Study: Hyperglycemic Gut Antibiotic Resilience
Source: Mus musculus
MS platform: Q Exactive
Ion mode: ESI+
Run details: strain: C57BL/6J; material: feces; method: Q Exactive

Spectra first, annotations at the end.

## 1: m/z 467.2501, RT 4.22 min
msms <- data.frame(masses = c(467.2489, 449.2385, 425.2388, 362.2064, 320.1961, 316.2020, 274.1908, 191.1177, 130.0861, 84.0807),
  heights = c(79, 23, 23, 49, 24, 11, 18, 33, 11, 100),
  ann = c("C22H35N4O7+ precursor", "C22H33N4O6+ loss of H2O", "C20H33N4O6+ loss of C2H2O", "C19H28N3O4+", "C17H26N3O3+", "C18H26N3O2+", "C16H24N3O+", "C11H15N2O+", "C6H12NO2+", "C5H10N+"))
## 2: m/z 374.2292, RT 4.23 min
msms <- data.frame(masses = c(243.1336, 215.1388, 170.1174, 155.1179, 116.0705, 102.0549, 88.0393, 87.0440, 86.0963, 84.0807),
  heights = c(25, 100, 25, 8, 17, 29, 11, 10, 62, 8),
  ann = c("C11H19N2O4+", "C10H19N2O3+", "C9H16NO2+", "C8H15N2O+", "C5H10NO2+", "C4H8NO2+", "C3H6NO2+", "C4H7O2+", "C5H12N+", "C5H10N+"))
## 3: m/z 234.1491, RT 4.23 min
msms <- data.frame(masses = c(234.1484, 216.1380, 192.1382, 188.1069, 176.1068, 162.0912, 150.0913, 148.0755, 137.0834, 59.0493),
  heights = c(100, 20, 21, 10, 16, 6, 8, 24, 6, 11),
  ann = c("C14H20NO2+ precursor", "C14H18NO+ loss of H2O", "C12H18NO+ loss of C2H2O", "C12H14NO+ loss of C2H6O", "C11H14NO+ loss of C3H6O", "C10H12NO+ loss of C4H8O", "C9H12NO+ loss of C5H8O", "C9H10NO+ loss of C5H10O", "C8H11NO+•", "C3H7O+"))
## 4: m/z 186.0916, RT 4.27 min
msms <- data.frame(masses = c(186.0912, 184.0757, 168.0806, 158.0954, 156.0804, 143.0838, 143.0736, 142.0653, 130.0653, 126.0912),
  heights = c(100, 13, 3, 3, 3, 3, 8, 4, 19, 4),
  ann = c("C12H12NO+ precursor", NA, "C12H10N+ loss of H2O", "C11H12N+ loss of CO", "C11H10N+ loss of CH2O", NA, "C10H9N+•", "C10H8N+ loss of C2H4O", "C9H8N+ loss of C3H4O", NA))
## 5: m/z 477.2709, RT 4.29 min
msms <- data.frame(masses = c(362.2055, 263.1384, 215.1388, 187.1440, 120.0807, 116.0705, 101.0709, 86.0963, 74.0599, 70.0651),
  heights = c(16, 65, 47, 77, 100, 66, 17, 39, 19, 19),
  ann = c("C19H28N3O4+", "C14H19N2O3+", "C10H19N2O3+", "C9H19N2O2+", "C8H10N+", "C5H10NO2+", "C4H9N2O+", "C5H12N+", "C3H8NO+", "C4H8N+"))
## 6: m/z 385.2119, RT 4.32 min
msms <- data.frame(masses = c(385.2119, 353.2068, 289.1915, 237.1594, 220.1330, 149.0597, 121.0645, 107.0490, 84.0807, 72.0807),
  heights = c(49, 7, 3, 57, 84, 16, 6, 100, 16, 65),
  ann = c("C22H29N2O4+ precursor", NA, NA, "C13H21N2O2+", "C13H18NO2+", "C9H9O2+", "C8H9O+", "C7H7O+", "C5H10N+", "C4H10N+"))
## 7: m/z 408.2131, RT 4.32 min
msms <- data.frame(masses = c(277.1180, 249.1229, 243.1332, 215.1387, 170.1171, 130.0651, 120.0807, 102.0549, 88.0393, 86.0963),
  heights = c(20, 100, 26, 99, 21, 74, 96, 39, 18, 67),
  ann = c("C14H17N2O4+", "C13H17N2O3+", "C11H19N2O4+", "C10H19N2O3+", "C9H16NO2+", "C9H8N+", "C8H10N+", "C4H8NO2+", "C3H6NO2+", "C5H12N+"))
## 8: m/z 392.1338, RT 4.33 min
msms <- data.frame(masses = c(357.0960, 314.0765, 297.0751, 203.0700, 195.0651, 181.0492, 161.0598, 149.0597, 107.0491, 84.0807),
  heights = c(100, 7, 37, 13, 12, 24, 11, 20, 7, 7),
  ann = c("C19H17O7+ loss of H2O + NH3", NA, "C17H13O5+ loss of C2H9NO3", "C12H11O3+", "C10H11O4+", "C9H9O4+", "C10H9O2+", "C9H9O2+", "C7H7O+", NA))
## 9: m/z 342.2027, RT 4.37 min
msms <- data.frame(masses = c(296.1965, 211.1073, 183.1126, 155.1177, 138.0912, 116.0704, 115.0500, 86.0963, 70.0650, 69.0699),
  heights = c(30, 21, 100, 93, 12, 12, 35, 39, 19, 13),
  ann = c("C15H26N3O3+ loss of CH2O2", "C10H15N2O3+", "C9H15N2O2+", "C8H15N2O+", "C8H12NO+", "C5H10NO2+", "C4H7N2O2+", "C5H12N+", "C4H8N+", "C5H9+"))
## 10: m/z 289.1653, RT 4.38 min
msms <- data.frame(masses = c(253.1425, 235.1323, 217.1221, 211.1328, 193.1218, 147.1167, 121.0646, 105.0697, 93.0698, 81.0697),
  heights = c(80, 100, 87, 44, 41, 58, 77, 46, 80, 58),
  ann = c("C14H21O4+ loss of 2 H2O", "C14H19O3+ loss of 3 H2O", "C14H17O2+ loss of H8O4", "C12H19O3+ loss of C2H6O3", "C12H17O2+ loss of C2H8O4", "C11H15+", "C8H9O+", "C8H9+", "C7H9+", "C6H9+"))
## 11: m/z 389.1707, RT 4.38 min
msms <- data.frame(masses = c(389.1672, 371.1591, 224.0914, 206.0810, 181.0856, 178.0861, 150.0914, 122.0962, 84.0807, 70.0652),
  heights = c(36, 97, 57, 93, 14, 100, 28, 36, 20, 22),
  ann = c("C20H25N2O6+ precursor", "C20H23N2O5+ loss of H2O", "C11H14NO4+", "C11H12NO3+", "C10H13O3+", "C10H12NO2+", "C9H12NO+", "C8H12N+", "C5H10N+", "C4H8N+"))
## 12: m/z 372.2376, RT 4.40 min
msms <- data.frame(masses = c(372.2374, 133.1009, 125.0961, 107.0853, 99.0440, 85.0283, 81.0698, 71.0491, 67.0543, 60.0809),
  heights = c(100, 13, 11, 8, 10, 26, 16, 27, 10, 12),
  ann = c("C19H34NO6+ precursor", "C10H13+", "C8H13O+", "C8H11+", "C5H7O2+", "C4H5O2+", "C6H9+", "C4H7O+", "C5H7+", "C3H10N+"))
## 13: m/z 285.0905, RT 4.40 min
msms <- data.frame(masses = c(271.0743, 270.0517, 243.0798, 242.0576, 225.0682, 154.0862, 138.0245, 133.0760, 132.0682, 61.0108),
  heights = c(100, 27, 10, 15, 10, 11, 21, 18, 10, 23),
  ann = c("C11H15N2O4S+ loss of CH2", NA, "C10H15N2O3S+ loss of C2H2O", NA, "C10H13N2O2S+ loss of C2H4O2", "C8H12NO2+", "C6H6N2S+•", "C8H9N2+", "C8H8N2+•", "C2H5S+"))
## 14: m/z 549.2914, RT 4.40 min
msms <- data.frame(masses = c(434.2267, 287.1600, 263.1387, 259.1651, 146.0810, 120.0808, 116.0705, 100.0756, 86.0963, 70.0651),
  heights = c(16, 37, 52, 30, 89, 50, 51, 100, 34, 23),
  ann = c("C22H32N3O6+", "C13H23N2O5+", "C14H19N2O3+", "C12H23N2O4+", "C6H12NO3+", "C8H10N+", "C5H10NO2+", "C5H10NO+", "C5H12N+", "C4H8N+"))
## 15: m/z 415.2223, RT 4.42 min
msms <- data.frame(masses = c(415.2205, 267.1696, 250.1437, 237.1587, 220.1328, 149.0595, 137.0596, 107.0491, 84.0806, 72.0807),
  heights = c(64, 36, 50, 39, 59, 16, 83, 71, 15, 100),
  ann = c("C23H31N2O5+ precursor", "C14H23N2O3+", "C14H20NO3+", "C13H21N2O2+", "C13H18NO2+", "C9H9O2+", "C8H9O2+", "C7H7O+", "C5H10N+", "C4H10N+"))
## 16: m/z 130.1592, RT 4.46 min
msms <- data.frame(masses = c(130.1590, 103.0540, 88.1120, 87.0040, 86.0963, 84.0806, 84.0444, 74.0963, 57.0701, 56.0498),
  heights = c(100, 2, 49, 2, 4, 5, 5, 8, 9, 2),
  ann = c("C8H20N+ precursor", NA, "C5H14N+ loss of C3H6", NA, "C5H12N+ loss of C3H8", NA, NA, "C4H12N+ loss of C4H8", "C4H9+ loss of C4H11N", NA))
## 17: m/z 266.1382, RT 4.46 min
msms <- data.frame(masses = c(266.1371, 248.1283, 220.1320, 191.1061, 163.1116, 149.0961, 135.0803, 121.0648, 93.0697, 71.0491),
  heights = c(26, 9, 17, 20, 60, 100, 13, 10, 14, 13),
  ann = c("C14H20NO4+ precursor", "C14H18NO3+ loss of H2O", "C13H18NO2+ loss of CH2O2", "C12H15O2+ loss of C2H5NO2", "C11H15O+", "C10H13O+", "C9H11O+", "C8H9O+", "C7H9+", "C4H7O+"))
## 18: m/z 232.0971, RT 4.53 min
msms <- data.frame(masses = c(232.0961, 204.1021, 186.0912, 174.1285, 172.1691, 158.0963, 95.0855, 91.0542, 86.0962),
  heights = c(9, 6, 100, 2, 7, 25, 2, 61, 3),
  ann = c("C13H14NO3+ precursor", "C12H14NO2+ loss of CO", "C12H12NO+ loss of CH2O2", NA, NA, "C11H12N+ loss of C2H2O3", NA, "C7H7+", NA))
## 19: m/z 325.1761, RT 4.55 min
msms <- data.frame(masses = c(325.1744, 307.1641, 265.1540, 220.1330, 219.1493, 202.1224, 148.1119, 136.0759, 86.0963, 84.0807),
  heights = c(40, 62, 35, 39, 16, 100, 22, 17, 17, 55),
  ann = c("C16H25N2O5+ precursor", "C16H23N2O4+ loss of H2O", "C14H21N2O3+ loss of C2H4O2", "C13H18NO2+", "C13H19N2O+", "C13H16NO+", "C10H14N+", "C8H10NO+", "C5H12N+", "C5H10N+"))
## 20: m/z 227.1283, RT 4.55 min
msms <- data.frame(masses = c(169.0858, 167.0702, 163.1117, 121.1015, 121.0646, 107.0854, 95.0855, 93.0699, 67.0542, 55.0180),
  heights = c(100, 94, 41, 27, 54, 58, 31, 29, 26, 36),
  ann = c("C9H13O3+ loss of C3H6O", "C9H11O3+ loss of C3H8O", "C11H15O+ loss of CH2O2 + H2O", "C9H13+", "C8H9O+", "C8H11+", "C7H11+", "C7H9+", "C5H7+", "C3H3O+"))

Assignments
1 (467.2501): C22H35N4O7+; most likely C22H34N4O7 as [M+H]+. No structure assigned. Likely class: Carboxylic acids and derivatives.
2 (374.2292): C17H32N3O6+; most likely C17H31N3O6 as [M+H]+. No structure assigned. Likely class: Polypeptides.
3 (234.1491): Ion formula C14H20NO2+; adduct and structure open.
4 (186.0916): C12H12NO+ fits the precursor and fragments; [M+H]+ of C12H11NO. Structure not assigned.
5 (477.2709): C24H37N4O6+; most likely C24H36N4O6 as [M+H]+. No structure assigned. Likely class: Polypeptides.
Ranked candidates for C24H36N4O6 [M+H]+: CCC(C)C(NC(=O)C(N)C(C)O)C(=O)NC(Cc1ccccc1)C(=O)N1CCCC1C(=O)O (in silico), p=19% | CC(C)CC(NC(=O)C(N)C(C)O)C(=O)NC(Cc1ccccc1)C(=O)N1CCCC1C(=O)O (in silico), p=3% | none of these, p=78%
6 (385.2119): Ion formula C22H29N2O4+; adduct and structure open.
7 (408.2131): C20H30N3O6+; most likely C20H29N3O6 as [M+H]+. No structure assigned. Likely class: Polypeptides.
8 (392.1338): C19H22NO8+; most likely C19H18O8 as [M+NH4]+. No structure assigned.
9 (342.2027): Ion formula C16H28N3O5+; adduct and structure open. Likely class: Carboxylic acids and derivatives.
10 (289.1653): C14H25O6+; most likely C14H24O6 as [M+H]+. No structure assigned.
Ranked candidates for C14H24O6 [M+H]+: 3,10-dihydroxy-4,9-dimethyldodec-6-enedioic acid, CC(CC=CCC(C)C(O)CC(=O)O)C(O)CC(=O)O, p=30% | none of these, p=70%
11 (389.1707): Ion formula C20H25N2O6+; adduct and structure open.
12 (372.2376): Level 3: CAR 12:2;O2 | C19H33NO6 | [M+H]+.
13 (285.0905): C12H17N2O4S+; most likely C12H16N2O4S as [M+H]+. No structure assigned.
Ranked candidates for C12H16N2O4S [M+H]+: COC(=O)c1ccc(NC(CCSC)C(=O)O)cn1 (in silico), p=21% | none of these, p=79%
14 (549.2914): C27H41N4O8+; most likely C27H40N4O8 as [M+H]+. No structure assigned.
15 (415.2223): C23H31N2O5+; most likely C23H30N2O5 as [M+H]+. No structure assigned. Likely class: Phenols.
Ranked candidates for C23H30N2O5 [M+H]+: COc1cc(CCC(=O)NCCCCNC(=O)CCc2ccc(O)cc2)ccc1O (in silico), p=21% | none of these, p=79%
16 (130.1592): Ion formula C8H20N+; adduct and structure open. Likely class: Organonitrogen compounds.
17 (266.1382): Ion formula C14H20NO4+; adduct and structure open. Likely class: Carboxylic acids and derivatives.
18 (232.0971): C13H14NO3+; most likely C13H13NO3 as [M+H]+. No structure assigned.
Ranked candidates for C13H13NO3 [M+H]+: O=C(O)C(Cc1ccccc1)N1CC=CC1=O (in silico), p=9% | O=C(O)C1CCC(=O)N1C=Cc1ccccc1 (in silico), p=4% | 1-benzyl-3-oxa-8-azabicyclo[3.2.1]octane-2,4-dione, O=C1OC(=O)C2(Cc3ccccc3)CCC1N2, p=4% | none of these, p=83%
19 (325.1761): Ion formula C16H25N2O5+; adduct and structure open.
20 (227.1283): Ion formula C12H19O4+; adduct and structure open.
